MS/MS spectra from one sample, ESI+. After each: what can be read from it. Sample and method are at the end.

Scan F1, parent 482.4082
83.0858 [4] = C6H11+
85.1014 [42] = C6H13+
87.0443 [7] = C4H7O2+
89.0599 [100]
97.1014 [9] = C7H13+
99.1170 [6] = C7H15+
103.0755 [4] = C5H11O2+
111.1170 [6] = C8H15+
117.0912 [11] = C6H13O2+
133.0861 [34]
177.1124 [10]
213.2216 [5] = C14H29O+
257.2479 [6] = C16H33O2+
283.1757 [8] = C12H27O7+
301.2741 [10]
465.3795 [10] = C25H53O7+ (NH3 lost)
Assignment: Ion C25H56NO7+, likely [M+NH4]+ of C25H52O7; structure open. RT = 6.8 min.
Candidates for C25H52O7 [M+NH4]+, with the chance of each: 0.30 CCCCCCCCCCCCCOCCOCCOCCOCCOCCOCCO; 0.09 CC(C)CCCCCCCCCCOCCOCCOCCOCCOCCOCCO; 0.61 not listed

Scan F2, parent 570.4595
83.0859 [7] = C6H11+
85.1014 [83] = C6H13+
87.0441 [7] = C4H7O2+
89.0599 [100] = C4H9O2+
95.0857 [4] = C7H11+
97.1012 [7] = C7H13+
99.1172 [8] = C7H15+
111.1172 [5] = C8H15+
117.0912 [20] = C6H13O2+
133.0861 [59] = C6H13O3+
141.1638 [11] = C10H21+
177.1123 [14] = C8H17O4+
239.1491 [13] = C10H23O6+
297.1915 [5] = C13H29O7+
553.4346 [4]
Assignment: Ion C29H64NO9+, likely [M+NH4]+ of C29H60O9; structure open. Class: Organooxygen compounds. RT = 6.9 min.
Candidates for C29H60O9 [M+NH4]+, with the chance of each: 0.21 CCCCCCCCCCOCC(C)OCC(C)OCC(C)OCCOCCOCCOCCOCCO (in silico); 0.79 not listed

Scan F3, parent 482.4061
83.0858 [6] = C6H11+
85.1014 [57] = C6H13+
87.0443 [5] = C4H7O2+
89.0599 [100]
97.1014 [9] = C7H13+
99.1170 [7] = C7H15+
103.0755 [5] = C5H11O2+
111.1171 [5] = C8H15+
117.0911 [13] = C6H13O2+
133.0861 [46]
141.1638 [4] = C10H21+
151.0969 [4] = C6H15O4+
177.1125 [10]
257.2482 [6] = C16H33O2+
283.1756 [22] = C12H27O7+
301.2741 [7]
465.3791 [9] = C25H53O7+ (NH3 lost)
Assignment: Ion C25H56NO7+, likely [M+NH4]+ of C25H52O7; structure open. RT = 6.9 min.
Candidates for C25H52O7 [M+NH4]+, with the chance of each: 0.30 CCCCCCCCCCCCCOCCOCCOCCOCCOCCOCCO; 0.09 CC(C)CCCCCCCCCCOCCOCCOCCOCCOCCOCCO; 0.61 not listed

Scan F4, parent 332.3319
91.0544 [51] = C7H7+
119.0858 [52] = C9H11+
212.2377 [8] = C14H30N+
240.2690 [27] = C16H34N+ (C7H8 lost)
332.3318 [100] = precursor
Assignment: Tentative composition C23H42N+. RT = 6.9 min

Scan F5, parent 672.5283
83.0858 [4] = C6H11+
85.1014 [41] = C6H13+
87.0443 [14] = C4H7O2+
89.0599 [100] = C4H9O2+
97.1014 [9] = C7H13+
99.1170 [6] = C7H15+
111.1170 [6] = C8H15+
117.0911 [22] = C6H13O2+
133.0861 [24] = C6H13O3+
161.1176 [4] = C8H17O3+
177.1123 [11] = C8H17O4+
257.2479 [10] = C16H33O2+
301.2740 [6] = C18H37O3+
Assignment: Ion C34H74NO11+, likely [M+NH4]+ of C34H70O11; structure open. RT = 6.9 min

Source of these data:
Study organism: Homo sapiens
Acquired on: Q Exactive
Study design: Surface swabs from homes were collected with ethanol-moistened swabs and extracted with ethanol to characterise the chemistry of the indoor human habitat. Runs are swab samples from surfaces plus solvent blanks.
This injection: extract: ethanol; material: surface swab; setting: house
Project: Homechem LCMS data
